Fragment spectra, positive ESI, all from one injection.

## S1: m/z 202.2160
57.070	34	C4H9+
97.026	7
142.159	100	C9H20N+ (C3H8O lost)
143.962	4
160.118	8
Interpretation: Ion formula C12H28NO+; adduct and structure open. (p = 0.97). Retention time: 3224 s.

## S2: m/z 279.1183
56.051	17
59.049	21	C3H7O+
81.044	10	C4H5N2+
88.073	20
95.070	19
95.084	15
100.075	22	C5H10NO+
129.079	19
132.065	100	C5H10NO3+
133.068	23
146.080	46	C6H12NO3+
147.039	19	C4H7N2O4+
149.021	9
153.090	20	C9H13O2+
160.059	37
176.001	5
206.032	14
279.119	7	precursor
Interpretation: C10H19N2O7+; most likely C10H18N2O7 as [M+H]+. No structure assigned. Likely class: Carboxylic acids and derivatives. (p = 0.98). Retention time: 3638 s.
Chance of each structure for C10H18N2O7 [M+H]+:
Hydroxyethylethylenediaminetriacetic acid, O=C(O)CN(CCO)CCN(CC(=O)O)CC(=O)O: 0.47
CC(O)N(CCN(CC(=O)O)CC(=O)O)CC(=O)O: 0.03
something else: 0.50

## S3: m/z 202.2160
57.070	8	C4H9+
72.081	9	C4H10N+
100.113	13	C6H14N+
142.158	100	C9H20N+ (C3H8O lost)
184.201	15
202.219	7
Interpretation: C12H28NO+; most likely C12H27NO as [M+H]+. No structure assigned. Likely class: Organonitrogen compounds. (p = 0.99). Retention time: 3429 s.
Chance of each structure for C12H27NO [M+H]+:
4-(dibutylamino)butan-2-ol, CCCCN(CCCC)CCC(C)O (in silico): 0.14
something else: 0.86

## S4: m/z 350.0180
58.065	3	C3H8N+
72.082	2
98.060	6	C5H8NO+
116.070	3	C5H10NO2+
132.063	3
160.060	3	C6H10NO4+
203.973	36
251.016	3
253.016	3
267.998	2
283.999	2	C5H9ClF2NO8+ (C3H2N2 lost)
292.016	5
296.015	4
298.007	3	C7H9ClN3O8+ (CH2F2 lost)
305.023	8
320.002	2
321.017	11
350.019	100	precursor
Interpretation: Ion C8H11ClF2N3O8+; neutral C8H10ClF2N3O8, RDBE 4; structure open. Retention time: 3901 s.

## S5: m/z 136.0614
67.030	26	C3H3N2+ (C2H3N3 lost)
74.988	6
90.032	21
109.054	7
119.035	100	C5H3N4+ (NH3 lost)
136.062	45	precursor
Interpretation: Ion formula C5H6N5+; adduct and structure open. Likely class: Imidazopyrimidines. (p = 1.00). Retention time: 2537 s.

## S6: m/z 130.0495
42.033	7	C2H4N+ (C3H4O3 lost)
56.049	100	C3H6N+ (C2H2O3 lost)
56.081	4
57.051	13
59.015	7
70.051	11
75.062	15
85.070	18
88.951	7
Interpretation: Ion formula C5H8NO3+; adduct and structure open. (p = 0.97). Retention time: 3895 s.

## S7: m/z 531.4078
57.071	11	C4H9+
69.069	13	C5H9+
71.085	13	C5H11+
73.028	15	C3H5O2+
85.102	5	C6H13+
97.099	6
99.115	3
105.000	100	C3H5O2S+
111.108	4
123.010	29	C3H7O3S+
149.134	12
189.092	6
227.200	9	C14H27O2+
241.194	5	C18H25+
255.178	5	C15H27OS+
273.190	5	C15H29O2S+
345.205	17
531.400	8
Interpretation: C30H59O5S+; most likely C30H58O5S as [M+H]+. No structure assigned. Likely class: Carboxylic acids and derivatives. (p = 0.94). Retention time: 6134 s.
Chance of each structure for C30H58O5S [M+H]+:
Didodecyl 3,3'-sulphinylbispropionate, CCCCCCCCCCCCOC(=O)CC[S+]([O-])CCC(=O)OCCCCCCCCCCCC: 0.30
CCCCCCCCCCCCOC(=O)CCSCCC(=O)OCCCCCCC(O)CCCCC: 0.04
CCCCCCCCCCCCOC(=O)CCSCC(O)C(=O)OCCCCCCCCCCCC: 0.03
CCCCCCCCCCCCOC(=O)CCSCCC(=O)OCCCCCCCCCCCCO (in silico): 0.03
something else: 0.60

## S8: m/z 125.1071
41.040	8
53.038	17	C4H5+ (C3H8N2 lost)
53.047	5
56.052	19
57.071	46	C4H9+ (C3H4N2 lost)
69.045	70	C3H5N2+ (C4H8 lost)
69.070	41	C5H9+ (C2H4N2 lost)
80.050	14	C5H6N+ (C2H7N lost)
109.075	12	C6H9N2+ (CH4 lost)
110.084	100
110.127	4
125.107	75	precursor
Interpretation: Ion formula C7H13N2+; adduct and structure open. (p = 1.00). Retention time: 6673 s.

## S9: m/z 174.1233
59.057	15
69.925	7
70.065	100	C4H8N+
72.080	4
84.081	18	C5H10N+ (C2H6N2O2 lost)
101.016	11
105.002	6
116.065	21
129.102	33	C6H13N2O+ (CH3NO lost)
157.039	7
Interpretation: C7H16N3O2+; most likely C7H15N3O2 as [M+H]+. No structure assigned. (p = 0.92). Retention time: 2617 s.
Chance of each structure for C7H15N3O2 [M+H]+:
NIO, CC(=N)NCCCC(N)C(=O)O: 0.30
5-amino-2-(2-aminoethylideneamino)pentanoic acid, NCC=NC(CCCN)C(=O)O: 0.03
something else: 0.67

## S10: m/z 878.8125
98.095	11
121.100	11	C9H13+
313.266	11
493.430	7
563.510	13
577.455	7
577.520	83	C37H69O4+
578.530	19
579.533	100	C37H71O4+
591.525	9
604.542	14	C39H72O4+•
605.487	9
605.548	97	C39H73O4+
621.606	15
633.583	13	C41H77O4+
635.596	10	C41H79O4+
863.226	11
878.815	77	precursor
Interpretation: Ion formula C55H108NO6+; adduct and structure open. Likely class: Glycerolipids. (p = 0.98). Retention time: 6229 s.

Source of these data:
Organism or sample type: Homo sapiens
Mass spectrometer: 6545 Q-TOF LC/MS
Gradient duration: 120 min
Dose: 10 uL injection
Title: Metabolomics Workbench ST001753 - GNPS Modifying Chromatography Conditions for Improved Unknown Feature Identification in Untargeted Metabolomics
Tags: GNPS
Accession: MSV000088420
